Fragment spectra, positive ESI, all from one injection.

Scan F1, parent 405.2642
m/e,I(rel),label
81.071,30,C6H9+
93.070,27,C7H9+
95.050,17,C6H7O+
95.086,36,C7H11+
105.070,100,C8H9+
107.086,37,C8H11+
109.102,23,C8H13+
119.086,27,C9H11+
121.101,29,C9H13+
131.086,22,C10H11+
133.101,32,C10H13+
135.117,28,C10H15+
145.101,47,C11H13+
147.117,34,C11H15+
157.101,22,C12H13+
159.117,33,C12H15+
161.133,18,C12H17+
163.112,20,C11H15O+
171.117,18,C13H15+
173.133,17,C13H17+
175.112,22,C12H15O+
177.128,17,
185.133,19,C14H17+
193.122,16,C12H17O2+
195.138,18,
199.148,26,C15H19+
263.201,20,
305.227,20,
323.196,18,
323.237,37,C23H31O+ (CH6O4 lost)
333.221,25,
341.247,97,
351.232,61,C24H31O2+ (3 H2O lost)
359.258,38,
369.242,83,C24H33O3+ (2 H2O lost)
387.253,100,C24H35O4+ (H2O lost)
Result: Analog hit: cholic acid | CC(CCC(=O)O)C1CCC2C3C(O)CC4CC(O)CCC4(C)C3CC(O)C12C | [M+H-H2O]+ | delta +13.9793 | +O -H2. Ion formula C24H37O5+. The scaffold is a hypothesis. tR 427 s.

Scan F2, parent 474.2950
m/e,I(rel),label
86.097,100,C5H12N+
95.086,2,
116.071,41,C5H10NO2+
128.107,2,
174.113,4,
218.154,29,C14H20NO+
229.155,19,C11H21N2O3+
246.149,26,C15H20NO2+
254.139,4,C13H20NO4+
359.233,3,
Result: Likely formula C26H39N3O5 ([M+H]+, ion C26H40N3O5+). tR 429 s.

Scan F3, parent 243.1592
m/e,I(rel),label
79.055,2,
81.071,13,C6H9+
91.055,7,C7H7+
93.070,3,
95.086,2,
97.065,4,C6H9O+
105.070,11,C8H9+
107.086,5,C8H11+
109.065,3,
119.086,11,C9H11+
121.101,8,C9H13+
123.117,13,C9H15+
133.101,5,C10H13+
147.117,73,C11H15+ (C2H8O4 lost)
157.101,14,C12H13+ (CH10O4 lost)
165.127,35,C11H17O+ (C2H6O3 lost)
175.112,20,C12H15O+ (CH8O3 lost)
193.122,14,C12H17O2+ (CH6O2 lost)
211.133,7,C12H19O3+ (CH4O lost)
229.143,100,C12H21O4+ (CH2 lost)
Result: Ion formula C13H23O4+; adduct and structure open. tR 440 s.

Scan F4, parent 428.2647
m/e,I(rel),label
79.055,4,C6H7+
81.071,8,C6H9+
83.086,4,C6H11+
93.071,5,C7H9+
95.086,5,C7H11+
97.102,7,C7H13+
102.092,7,C5H12NO+
107.086,8,C8H11+
109.102,5,C8H13+
121.102,7,C9H13+
125.096,8,C8H13O+
131.086,4,C10H11+
135.081,5,C9H11O+
135.117,5,C10H15+
145.102,5,C11H13+
149.096,5,C10H13O+
153.091,4,C9H13O2+
163.112,8,C11H15O+
166.123,5,C10H16NO+
170.118,22,C9H16NO2+
173.096,5,C12H13O+
182.154,5,C11H20NO+
184.133,8,C10H18NO2+
191.107,10,C12H15O2+
198.149,10,C11H20NO2+
208.133,7,C12H18NO2+
227.128,12,C12H19O4+
240.160,14,C13H22NO3+
336.217,6,C19H30NO4+ (C3H8O3 lost)
350.233,9,C20H32NO4+ (C2H6O3 lost)
354.228,4,C19H32NO5+ (C3H6O2 lost)
368.244,14,C20H34NO5+ (C2H4O2 lost)
378.228,14,C21H32NO5+ (CH6O2 lost)
396.238,23,C21H34NO6+ (CH4O lost)
410.254,46,C22H36NO6+ (H2O lost)
428.266,100,precursor
Result: Ion formula C22H38NO7+; adduct and structure open. tR 421 s.

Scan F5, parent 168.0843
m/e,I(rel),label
84.960,5,
89.043,5,C4H9S+ (C5H5N lost)
94.066,61,C6H8N+ (C3H6S lost)
108.081,21,C7H10N+ (C2H4S lost)
120.081,100,C8H10N+ (CH4S lost)
121.089,2,
126.055,5,
127.039,2,
134.097,7,C9H12N+ (H2S lost)
168.084,32,precursor
Result: Ion formula probably C9H14NS+. tR 434 s.
Structure candidates, most likely first: 3-(3-methylsulfanylpropyl)pyridine, CSCCCc1cccnc1 as [M+H]+, p=0.14; [1-(3-methylsulfanylpropyl)pyrrol-2-yl]methanol, CSCCCn1cccc1CO as [M+H-H2O]+, p=0.06; something else, p=0.80

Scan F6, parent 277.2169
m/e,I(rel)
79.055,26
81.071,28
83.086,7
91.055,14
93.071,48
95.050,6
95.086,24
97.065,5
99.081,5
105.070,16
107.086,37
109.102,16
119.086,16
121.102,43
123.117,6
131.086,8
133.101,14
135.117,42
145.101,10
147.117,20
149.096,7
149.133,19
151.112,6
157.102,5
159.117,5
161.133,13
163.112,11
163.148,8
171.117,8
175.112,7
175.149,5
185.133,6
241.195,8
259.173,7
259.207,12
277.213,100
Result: Not annotated. tR 420 s.

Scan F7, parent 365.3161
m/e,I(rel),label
79.055,6,C6H7+
81.071,13,C6H9+
89.108,7,C4H13N2+
91.055,10,C7H7+
93.071,11,C7H9+
95.086,14,C7H11+
96.089,4,
98.061,5,C5H8NO+
105.070,12,C8H9+
107.086,6,C8H11+
109.102,8,C8H13+
119.086,14,C9H11+
121.102,9,C9H13+
123.117,4,C9H15+
126.092,7,C7H12NO+
131.086,6,C10H11+
133.101,12,C10H13+
135.117,5,C10H15+
138.128,11,C9H16N+
145.101,6,C11H13+
147.117,8,C11H15+
149.133,4,
157.101,5,C12H13+
159.117,4,C12H15+
161.133,7,C12H17+
171.117,6,C13H15+
175.148,13,C13H19+
217.195,13,C16H25+
241.195,6,
246.222,6,C17H28N+
259.206,11,
262.225,9,
280.236,31,
298.246,7,
330.279,90,C22H36NO+ (H2O + NH3 lost)
347.306,100,C22H39N2O+ (H2O lost)
Result: Ion formula C22H41N2O2+; adduct and structure open. tR 447 s.

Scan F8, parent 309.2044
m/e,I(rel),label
79.055,11,C6H7+
81.071,22,C6H9+
83.086,10,C6H11+
91.055,9,C7H7+
93.071,19,C7H9+
95.050,10,C6H7O+
95.086,17,C7H11+
97.102,12,C7H13+
99.081,17,C6H11O+
105.070,10,C8H9+
107.086,17,C8H11+
109.065,8,C7H9O+
109.102,13,C8H13+
111.081,8,C7H11O+
119.086,10,C9H11+
121.102,15,C9H13+
123.081,9,C8H11O+
125.096,13,C8H13O+
131.086,8,C10H11+
133.101,9,C10H13+
135.081,7,C9H11O+
135.117,10,C10H15+
145.101,8,C11H13+
147.117,8,C11H15+
151.112,18,C10H15O+
161.133,8,
165.091,7,C10H13O2+
165.128,6,
171.117,6,
175.112,7,C12H15O+
193.123,14,C12H17O2+
245.191,7,
273.185,22,
277.216,23,
291.196,34,C18H27O3+ (H2O lost)
309.204,100,precursor
Result: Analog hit: FA 18:3;O2 | [M+H-H2O]+ | delta +15.9949 | +O. Ion formula C18H29O4+. The scaffold is a hypothesis. tR 417 s.

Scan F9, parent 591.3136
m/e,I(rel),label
139.037,4,
183.027,12,C6H8NaO5+
201.037,7,C6H10NaO6+
343.165,2,
413.267,100,C24H38NaO4+
431.278,4,
591.313,43,precursor
Result: Likely formula C30H48O10 ([M+Na]+, ion C30H48NaO10+). tR 429 s.

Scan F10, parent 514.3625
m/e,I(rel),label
81.071,4,
85.065,2,
86.097,2,
95.086,3,
99.081,2,
101.097,2,
103.076,14,C5H11O2+
105.070,2,
109.101,4,
117.091,11,C6H13O2+
121.102,2,
125.096,3,
131.071,100,C6H11O3+
133.102,2,
149.097,2,
159.117,2,
175.134,5,C9H19O3+
189.113,10,C9H17O4+
260.165,3,
291.195,2,
293.210,3,
424.323,2,
Result: Likely formula C24H48O10 ([M+NH4]+, ion C24H52NO10+). tR 405 s.
Structure candidates for C24H48O10 [M+NH4]+, most likely first: CC(O)COC(C)COC(C)COC(C)COC(C)COC(C)COC(C)COC(C)C(=O)O (in silico), p=0.12; CC(O)COC(C)COC(C)COC(C)C(=O)OC(C)COC(C)COC(C)COC(C)CO, p=0.07; CC(O)COC(C)COC(C)COC(C)COC(C)COC(C)COC(C)COCCC(=O)O, p=0.05; something else, p=0.76

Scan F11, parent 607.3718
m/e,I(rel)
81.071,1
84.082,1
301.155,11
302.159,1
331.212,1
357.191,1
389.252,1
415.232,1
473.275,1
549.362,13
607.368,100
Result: Not annotated. tR 409 s.

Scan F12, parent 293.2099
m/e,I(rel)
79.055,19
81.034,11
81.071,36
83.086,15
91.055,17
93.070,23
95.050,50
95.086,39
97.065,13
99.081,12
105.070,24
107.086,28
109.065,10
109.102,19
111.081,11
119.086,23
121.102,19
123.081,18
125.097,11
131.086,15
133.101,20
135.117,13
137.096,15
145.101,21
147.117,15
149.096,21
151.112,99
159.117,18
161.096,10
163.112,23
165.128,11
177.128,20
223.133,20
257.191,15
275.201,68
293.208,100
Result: Unknown. tR 408 s.

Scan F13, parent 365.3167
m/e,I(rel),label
79.054,3,C6H7+
81.069,7,C6H9+
83.085,2,
91.053,3,
93.069,5,
95.085,9,
98.059,3,
105.069,2,
107.084,4,
109.100,4,
119.084,4,
121.100,5,
123.116,2,
131.086,3,
133.101,4,C10H13+
135.117,4,C10H15+
145.102,2,
147.117,3,C11H15+
149.133,3,C11H17+
159.117,2,
161.133,3,
231.211,3,C17H27+
238.167,4,
259.207,2,
283.169,3,
284.173,12,
303.194,5,
305.138,2,
329.212,2,
330.178,5,
330.279,5,C22H36NO+ (H2O + NH3 lost)
347.184,3,
347.224,4,
347.305,2,
348.290,67,C22H38NO2+ (NH3 lost)
365.317,100,precursor
Result: Ion formula C22H41N2O2+; adduct and structure open. This ion alone may not settle the call. tR 408 s.

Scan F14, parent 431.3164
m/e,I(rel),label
81.071,16,C6H9+
93.071,14,C7H9+
95.086,31,C7H11+
102.092,6,
105.070,13,C8H9+
107.086,13,C8H11+
109.102,15,C8H13+
119.086,11,C9H11+
121.102,14,C9H13+
131.086,10,C10H11+
133.101,13,C10H13+
135.117,11,C10H15+
137.046,19,
145.101,17,C11H13+
147.117,19,C11H15+
149.133,9,C11H17+
157.102,6,C12H13+
159.117,33,C12H15+
161.133,26,C12H17+
171.117,6,C13H15+
173.133,21,C13H17+
175.148,11,C13H19+
185.133,8,C14H17+
187.148,11,C14H19+
199.148,10,C15H19+
201.164,9,C15H21+
209.115,6,
213.164,12,C16H21+
215.180,7,C16H23+
227.180,8,C17H23+
241.195,12,C18H25+
255.211,17,C19H27+
331.225,8,
395.295,33,C27H39O2+ (2 H2O lost)
413.305,100,C27H41O3+ (H2O lost)
431.314,9,precursor
Result: Ion formula C27H43O4+; adduct and structure open. Class: Steroids and steroid derivatives. tR 410 s.

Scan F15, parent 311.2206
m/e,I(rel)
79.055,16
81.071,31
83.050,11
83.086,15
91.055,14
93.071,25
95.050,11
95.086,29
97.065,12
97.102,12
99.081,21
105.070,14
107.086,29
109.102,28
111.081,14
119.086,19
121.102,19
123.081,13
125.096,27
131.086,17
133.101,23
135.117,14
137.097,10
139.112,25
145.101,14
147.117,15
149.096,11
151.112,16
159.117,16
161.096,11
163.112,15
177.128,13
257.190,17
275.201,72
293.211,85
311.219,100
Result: No annotation. tR 402 s.

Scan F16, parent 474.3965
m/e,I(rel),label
79.055,4,C6H7+
81.071,7,C6H9+
93.071,6,C7H9+
95.086,13,C7H11+
105.071,4,C8H9+
107.086,9,C8H11+
109.102,11,C8H13+
119.086,9,C9H11+
121.102,9,C9H13+
123.117,6,C9H15+
127.112,4,C8H15O+
131.086,4,C10H11+
133.101,8,C10H13+
135.081,12,C9H11O+
135.117,9,C10H15+
137.060,3,C8H9O2+
145.101,5,C11H13+
147.117,6,C11H15+
149.097,5,C10H13O+
149.133,5,C11H17+
155.071,6,C8H11O3+
159.117,5,C12H15+
161.096,3,C11H13O+
161.133,7,C12H17+
163.112,3,C11H15O+
171.116,3,
174.112,4,C8H16NO3+
175.112,6,C12H15O+
175.148,4,C13H19+
187.148,4,C14H19+
203.143,9,C14H19O+
203.179,5,C15H23+
421.347,3,C30H45O+ (2 H2O + NH3 lost)
439.357,5,C30H47O2+ (H2O + NH3 lost)
456.389,7,
474.397,100,precursor
Result: Ion formula C30H52NO3+; adduct and structure open. tR 423 s.

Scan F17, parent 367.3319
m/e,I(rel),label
79.055,4,
81.071,8,C6H9+
89.108,3,
91.055,3,
93.071,6,C7H9+
95.086,8,C7H11+
99.081,2,
105.071,3,
107.086,10,C8H11+
109.065,2,
109.102,4,C8H13+
119.086,4,
121.102,7,C9H13+
123.117,2,
131.086,3,
133.101,4,C10H13+
135.117,4,
145.101,3,
147.117,2,
149.097,3,
149.133,4,
159.117,2,
161.133,2,
163.148,2,
167.107,7,C10H15O2+
173.096,2,
225.128,2,
267.175,3,
303.196,3,
305.209,13,
331.190,3,
332.295,66,C22H38NO+ (H2O + NH3 lost)
335.269,4,
349.200,8,
349.235,3,
349.322,100,C22H41N2O+ (H2O lost)
Result: Likely formula C22H42N2O2 ([M+H]+, ion C22H43N2O2+). tR 429 s.

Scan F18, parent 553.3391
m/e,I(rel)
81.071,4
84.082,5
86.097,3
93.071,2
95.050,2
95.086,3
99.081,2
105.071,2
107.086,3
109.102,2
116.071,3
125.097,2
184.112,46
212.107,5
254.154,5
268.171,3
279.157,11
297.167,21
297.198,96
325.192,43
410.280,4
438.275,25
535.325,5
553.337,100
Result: No annotation. tR 425 s.

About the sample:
Organism or sample type: Mus musculus
Instrument: Q Exactive
Preparation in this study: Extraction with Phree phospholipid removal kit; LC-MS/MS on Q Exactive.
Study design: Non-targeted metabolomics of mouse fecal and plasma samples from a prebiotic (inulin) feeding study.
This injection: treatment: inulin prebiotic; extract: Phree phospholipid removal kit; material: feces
Data set: Plasma and Fecal Samples
Keywords: metabolomics, plasma
Repository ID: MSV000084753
